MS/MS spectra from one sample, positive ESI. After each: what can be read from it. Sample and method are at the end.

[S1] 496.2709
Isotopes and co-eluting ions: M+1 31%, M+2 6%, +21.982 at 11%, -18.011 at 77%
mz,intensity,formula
126.022,100,C2H8NO3S+
462.263,48,
108.011,43,C2H6NO2S+
157.102,39,C12H13+
335.235,37,
105.069,34,
478.262,29,C26H40NO5S+ (H2O lost)
169.101,28,C13H13+
183.118,28,C14H15+
145.099,26,
-> Ion formula C26H42NO6S+; adduct and structure open. Class: Steroids and steroid derivatives. Elutes at 381 s. Energy setting: 15.

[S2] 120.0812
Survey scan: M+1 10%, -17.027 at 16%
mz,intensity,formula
103.054,100,C8H7+ (NH3 lost)
120.081,96,precursor
91.054,39,C7H7+ (CH3N lost)
78.032,13,
89.869,12,
118.064,10,
102.044,9,
77.039,8,C6H5+ (C2H5N lost)
94.060,6,
-> Ion formula C8H10N+; adduct and structure open. Elutes at 113 s. Energy setting: 15.

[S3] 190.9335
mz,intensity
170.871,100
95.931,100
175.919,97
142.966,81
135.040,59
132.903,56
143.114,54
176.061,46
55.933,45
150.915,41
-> Not annotated. Elutes at 102 s. Energy setting: 15.

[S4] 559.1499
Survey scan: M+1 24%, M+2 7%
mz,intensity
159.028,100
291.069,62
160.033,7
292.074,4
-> Ion formula C20H24N8NaO10+; adduct and structure open. Class: Purine nucleosides. Elutes at 90 s. Energy setting: 15.

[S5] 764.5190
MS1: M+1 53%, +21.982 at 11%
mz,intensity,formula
623.502,100,
624.504,43,
625.510,21,
626.516,6,
313.274,5,C19H37O3+
764.521,5,precursor
622.489,5,
-> Lipid: PE 38:6 (C43H74NO8P, [M+H]+). Elutes at 382 s. Energy setting: 15.

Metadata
Instrument: Waters SYNAPT G2-S
